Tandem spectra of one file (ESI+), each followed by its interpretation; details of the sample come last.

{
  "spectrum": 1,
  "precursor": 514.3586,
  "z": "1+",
  "msms": {"59.0494": [64, "C3H7O+"], "89.0596": 2, "103.0753": [13, "C5H11O2+"], "117.0909": [11, "C6H13O2+"], "131.0702": [100, "C6H11O3+"], "132.0735": 3, "175.1327": [4, "C9H19O3+"], "189.1120": [7, "C9H17O4+"], "247.1538": 3, "497.3326": 2}
}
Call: Likely formula C24H48O10 ([M+NH4]+, ion C24H52NO10+). (p = 0.98). Elutes at 4.9 min.
Candidates for C24H48O10 [M+NH4]+, with the chance of each: CC(O)COC(C)COC(C)COC(C)COC(C)COC(C)COC(C)COC(C)C(=O)O (in silico), p=16%; CC(O)COC(C)COC(C)COC(C)C(=O)OC(C)COC(C)COC(C)COC(C)CO, p=8%; CC(O)COC(C)COC(C)COC(C)COC(C)COC(C)COC(C)COCCC(=O)O, p=4%; not listed, p=72%

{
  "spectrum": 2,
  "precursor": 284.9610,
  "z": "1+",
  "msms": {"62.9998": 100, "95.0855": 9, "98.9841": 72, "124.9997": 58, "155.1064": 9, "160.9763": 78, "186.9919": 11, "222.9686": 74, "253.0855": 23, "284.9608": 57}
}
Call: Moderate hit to Tris(2-chloroethyl) phosphate, O=P(OCCCl)(OCCCl)OCCCl; C6H12Cl3O4P as [M+H]+. The formula is firmer than the structure. (Organic phosphoric acids and derivatives). Elutes at 5.0 min.

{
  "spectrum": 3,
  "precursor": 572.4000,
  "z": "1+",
  "msms": {"59.0494": [65, "C3H7O+"], "89.0596": 2, "100.0757": 2, "103.0753": [13, "C5H11O2+"], "117.0909": [11, "C6H13O2+"], "131.0702": [100, "C6H11O3+"], "132.0735": 3, "175.1327": [5, "C9H19O3+"], "189.1120": [8, "C9H17O4+"], "247.1537": 3}
}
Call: Likely formula C27H54O11 ([M+NH4]+, ion C27H58NO11+). (p = 0.98). Elutes at 5.2 min.
Candidates for C27H54O11 [M+NH4]+, with the chance of each: CC(O)COC(C)COC(C)COC(C)COC(C)COC(C)COC(C)COC(C)COC(C)C(=O)O (in silico), p=10%; CC(O)COC(C)COC(C)COC(C)C(=O)OC(C)COC(C)COC(C)COC(C)COC(C)CO, p=8%; CC(O)COC(C)COC(C)COC(C)COC(C)COC(C)COC(C)COC(C)COCCC(=O)O, p=7%; not listed, p=75%

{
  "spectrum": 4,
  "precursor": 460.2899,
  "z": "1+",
  "msms": {"59.0494": [20, "C3H7O+"], "89.0596": [23, "C4H9O2+"], "95.0855": [16, "C7H11+"], "125.0961": [18, "C8H13O+"], "135.1168": [23, "C10H15+"], "170.1175": [30, "C9H16NO2+"], "198.1488": [100, "C11H20NO2+"], "217.1431": [17, "C11H21O4+"], "227.1274": [27, "C12H19O4+"], "442.2807": [37, "C23H40NO7+ loss of H2O"]}
}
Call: Ion formula probably C23H42NO8+. (p = 0.90). Elutes at 4.9 min.

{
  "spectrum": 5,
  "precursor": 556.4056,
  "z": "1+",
  "msms": {"57.0337": [11, "C3H5O+"], "59.0494": [100, "C3H7O+"], "89.0596": [10, "C4H9O2+"], "97.0647": [11, "C6H9O+"], "115.0753": [72, "C6H11O2+"], "117.0909": [46, "C6H13O2+"], "131.0703": [5, "C6H11O3+"], "133.0859": [5, "C6H13O3+"], "175.1327": [20, "C9H19O3+"], "233.1743": [6, "C12H25O4+"]}
}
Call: Likely formula C27H54O10 ([M+NH4]+, ion C27H58NO10+). Class: Organooxygen compounds. (p = 0.93). Elutes at 5.3 min.
Candidates for C27H54O10 [M+NH4]+, with the chance of each: CC(O)COC(C)COC(C)COC(C)COC(C)COC(C)COC(C)COC(C)COCC1CO1 (in silico), p=11%; CC(CO)OCC(C)OCC(C)OCC(C)OCC(C)OCC(C)OCC(C)OCC(C)OCC1CO1 (in silico), p=3%; not listed, p=86%

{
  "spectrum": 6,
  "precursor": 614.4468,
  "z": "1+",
  "msms": {"57.0338": [13, "C3H5O+"], "59.0494": [100, "C3H7O+"], "87.0440": [5, "C4H7O2+"], "89.0597": [15, "C4H9O2+"], "97.0647": [12, "C6H9O+"], "115.0753": [71, "C6H11O2+"], "117.0909": [43, "C6H13O2+"], "133.0858": [6, "C6H13O3+"], "175.1327": [17, "C9H19O3+"], "233.1745": [6, "C12H25O4+"]}
}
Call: Likely formula C30H60O11 ([M+NH4]+, ion C30H64NO11+). Class: Organooxygen compounds. (p = 0.92). Elutes at 5.7 min.
Candidates for C30H60O11 [M+NH4]+, with the chance of each: CC(O)COC(C)COC(C)COC(C)COC(C)COC(C)COC(C)COC(C)COC(C)COCC1CO1 (in silico), p=16%; CC(CO)OCC(C)OCC(C)OCC(C)OCC(C)OCC(C)OCC(C)OCC(C)OCC(C)OCC1CO1 (in silico), p=6%; not listed, p=78%

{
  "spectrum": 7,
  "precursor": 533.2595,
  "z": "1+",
  "msms": {"83.0855": [35, "C6H11+"], "89.0596": [66, "C4H9O2+"], "125.0961": [30, "C8H13O+"], "133.0859": [35, "C6H13O3+"], "175.0965": [44, "C8H15O4+"], "199.0964": [30, "C10H15O4+"], "213.1116": [100, "C11H17O4+"], "227.1275": [74, "C12H19O4+"], "369.1902": [55, "C19H29O7+"], "387.2008": [56, "C19H31O8+"]}
}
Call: Ion formula probably C25H41O12+. (p = 0.55). Elutes at 4.9 min.

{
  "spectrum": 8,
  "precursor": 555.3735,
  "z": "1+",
  "msms": {"57.0337": [3, "C3H5O+"], "59.0494": [100, "C3H7O+"], "89.0596": 10, "100.0757": 4, "103.0753": 20, "117.0909": [12, "C6H13O2+"], "131.0702": [95, "C6H11O3+"], "133.0858": 5, "175.1330": [3, "C9H19O3+"], "189.1121": [6, "C9H17O4+"]}
}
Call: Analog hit: PPG (9) | CC(O)COC(C)COC(C)COC(C)COC(C)COC(C)COC(C)COC(C)COC(C)CO | [M+H]+ | delta +13.9793 | +O -H2. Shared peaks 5, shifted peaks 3. So [M+H]+ of C27H54O11. The link is tentative. Elutes at 5.2 min.

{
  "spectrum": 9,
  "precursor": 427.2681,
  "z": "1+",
  "msms": {"67.0543": [40, "C5H7+"], "81.0699": [37, "C6H9+"], "95.0855": [36, "C7H11+"], "97.1012": [26, "C7H13+"], "109.1012": [51, "C8H13+"], "125.0960": [33, "C8H13O+"], "135.1167": [30, "C10H15+"], "189.1122": [29, "C9H17O4+"], "255.1590": [28, "C14H23O4+"], "427.2692": [100, "C23H39O7+ (precursor)"]}
}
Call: Likely formula C23H38O7 ([M+H]+, ion C23H39O7+). (p = 0.79). Elutes at 5.7 min.

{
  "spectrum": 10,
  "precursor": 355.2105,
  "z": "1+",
  "msms": {"95.0855": [4, "C7H11+"], "97.1012": [6, "C7H13+"], "107.0855": [63, "C8H11+"], "121.1011": [11, "C9H13+"], "125.0960": [10, "C8H13O+"], "149.0960": [13, "C10H13O+"], "167.1065": [100, "C10H15O2+"], "168.1099": 6, "189.1120": [16, "C9H17O4+"], "355.2101": [12, "C19H31O6+ (precursor)"]}
}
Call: Ion formula C19H31O6+; adduct and structure open. (p = 0.98). Elutes at 5.2 min.

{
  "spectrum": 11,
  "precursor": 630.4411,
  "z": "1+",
  "msms": {"57.0337": 2, "59.0494": [73, "C3H7O+"], "100.0757": 2, "103.0753": [13, "C5H11O2+"], "117.0909": [12, "C6H13O2+"], "131.0702": [100, "C6H11O3+"], "132.0735": 3, "175.1328": [5, "C9H19O3+"], "189.1121": [8, "C9H17O4+"], "247.1537": 3}
}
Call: Likely formula C30H60O12 ([M+NH4]+, ion C30H64NO12+). (p = 0.95). Elutes at 5.5 min.
Candidates for C30H60O12 [M+NH4]+, with the chance of each: CC(O)COC(C)COC(C)COC(C)COC(C)COC(C)COC(C)COC(C)COC(C)COC(C)C(=O)O (in silico), p=11%; CC(O)COC(C)COC(C)COC(C)COC(C)COC(C)COC(C)COC(C)COC(C)COCCC(=O)O, p=4%; not listed, p=85%

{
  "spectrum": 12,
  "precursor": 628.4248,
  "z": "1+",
  "msms": {"59.0494": [96, "C3H7O+"], "89.0597": [35, "C4H9O2+"], "103.0754": [15, "C5H11O2+"], "115.0753": [14, "C6H11O2+"], "117.0909": [15, "C6H13O2+"], "131.0703": [100, "C6H11O3+"], "133.0859": [16, "C6H13O3+"], "189.1123": [12, "C9H17O4+"], "227.1274": [10, "C12H19O4+"], "261.0418": 10}
}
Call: Likely formula C30H58O12 ([M+NH4]+, ion C30H62NO12+). (p = 0.90). Elutes at 5.7 min.

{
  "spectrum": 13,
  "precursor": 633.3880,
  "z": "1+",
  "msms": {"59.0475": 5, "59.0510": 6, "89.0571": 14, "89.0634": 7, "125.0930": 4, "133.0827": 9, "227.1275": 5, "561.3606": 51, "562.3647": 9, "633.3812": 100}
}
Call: Unassigned. Elutes at 5.7 min.

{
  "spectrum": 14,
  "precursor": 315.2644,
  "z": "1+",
  "msms": {"95.0854": [5, "C7H11+"], "105.0334": [13, "C7H5O+"], "115.0865": [73, "C5H11N2O+"], "116.0705": [15, "C5H10NO2+"], "133.0968": [5, "C5H13N2O2+"], "149.0596": [100, "C9H9O2+"], "150.0629": 5, "226.2162": [36, "C14H28NO+ loss of C3H7NO2"], "287.2688": [10, "C16H35N2O2+ loss of CO"], "297.2532": [11, "C17H33N2O2+ loss of H2O"]}
}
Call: Likely formula C17H34N2O3 ([M+H]+, ion C17H35N2O3+). (p = 0.76). Elutes at 5.6 min.

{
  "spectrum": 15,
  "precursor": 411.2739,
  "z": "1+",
  "msms": {"67.0543": [43, "C5H7+"], "81.0698": [60, "C6H9+"], "93.0698": [51, "C7H9+"], "95.0854": [68, "C7H11+"], "107.0854": [49, "C8H11+"], "121.1010": [64, "C9H13+"], "135.1167": [56, "C10H15+"], "301.2157": [64, "C20H29O2+"], "319.2259": [80, "C20H31O3+ loss of C3H8O3"], "411.2742": [100, "C23H39O6+ (precursor)"]}
}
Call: Level 3: related to MG 18:3, with +C2H2O2 (+58.0055 Da). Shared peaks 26, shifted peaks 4. Likely C23H38O6, observed as [M+H]+. Treat the relationship as a lead only. Elutes at 5.6 min.

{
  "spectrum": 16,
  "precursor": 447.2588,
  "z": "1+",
  "msms": {"83.0854": [66, "C6H11+"], "189.1120": [60, "C9H17O4+"], "217.1432": [65, "C11H21O4+"], "227.1275": [58, "C12H19O4+"], "241.1430": [71, "C13H21O4+"], "245.1381": [69, "C12H21O5+"], "255.1588": [75, "C14H23O4+"], "259.1537": [62, "C13H23O5+"], "273.1693": [75, "C14H25O5+"], "429.2481": [100, "C22H37O8+ loss of H2O"]}
}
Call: Ion formula probably C22H39O9+. (p = 0.58). Elutes at 5.0 min.

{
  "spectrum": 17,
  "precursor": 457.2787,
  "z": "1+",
  "msms": {"69.0699": [25, "C5H9+"], "81.0699": [25, "C6H9+"], "83.0855": [71, "C6H11+"], "95.0855": [22, "C7H11+"], "111.0804": [35, "C7H11O+"], "163.1479": [29, "C12H19+"], "175.0964": [38, "C8H15O4+"], "213.1116": [22, "C11H17O4+"], "245.1744": [34, "C13H25O4+"], "457.2791": [100, "C24H41O8+ (precursor)"]}
}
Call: Ion formula probably C24H41O8+. (p = 0.88). Elutes at 5.7 min.

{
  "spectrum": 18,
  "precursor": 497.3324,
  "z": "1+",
  "msms": {"57.0338": [3, "C3H5O+"], "59.0494": [99, "C3H7O+"], "89.0596": 4, "100.0757": 3, "103.0753": 16, "117.0909": [10, "C6H13O2+"], "131.0702": [100, "C6H11O3+"], "132.0736": 3, "175.1328": [3, "C9H19O3+"], "189.1121": [4, "C9H17O4+"]}
}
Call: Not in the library, but it fragments like PPG (8) (CC(O)COC(C)COC(C)COC(C)COC(C)COC(C)COC(C)COC(C)CO) offset by +13.9793 = +O -H2. (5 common, 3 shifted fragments) So [M+H]+ of C24H48O10. Reads as CH2 oxidized to a carbonyl. Treat the relationship as a lead only. Elutes at 4.9 min.

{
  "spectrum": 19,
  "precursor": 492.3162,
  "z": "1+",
  "msms": {"55.0545": [39, "C4H7+"], "83.0855": [97, "C6H11+"], "101.0597": [51, "C5H9O2+"], "111.0440": [71, "C6H7O2+"], "129.0545": [98, "C6H9O3+"], "147.0650": [85, "C6H11O4+"], "211.1327": [84, "C12H19O3+"], "229.1432": [100, "C12H21O4+"], "259.1537": [36, "C13H23O5+"], "457.2792": [99, "C24H41O8+ loss of H2O + NH3"]}
}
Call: Likely formula C24H42O9 ([M+NH4]+, ion C24H46NO9+). (p = 0.93). Elutes at 5.5 min.
Candidates for C24H42O9 [M+NH4]+, with the chance of each: O=C(O)CCCCC(=O)OCCCCCCOC(=O)CCCCC(=O)OCCCCCCO (in silico), p=15%; not listed, p=85%

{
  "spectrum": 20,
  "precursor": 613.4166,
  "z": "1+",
  "msms": {"59.0494": [91, "C3H7O+"], "89.0596": [10, "C4H9O2+"], "100.0756": 3, "103.0753": [16, "C5H11O2+"], "117.0909": [12, "C6H13O2+"], "131.0702": [100, "C6H11O3+"], "133.0858": [5, "C6H13O3+"], "140.0680": 4, "175.1327": 4, "189.1117": [6, "C9H17O4+"]}
}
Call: Ion formula C30H61O12+; adduct and structure open. (p = 0.92). Elutes at 5.5 min.

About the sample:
Source given for the study: built environment
Acquired on: Q Exactive
Sample metadata: extract: 50% ethanol; method: C18 positive ESI Q Exactive Plus; setting: research building; material: leather surface swab; surface location: couch_Rarmrest
Dataset: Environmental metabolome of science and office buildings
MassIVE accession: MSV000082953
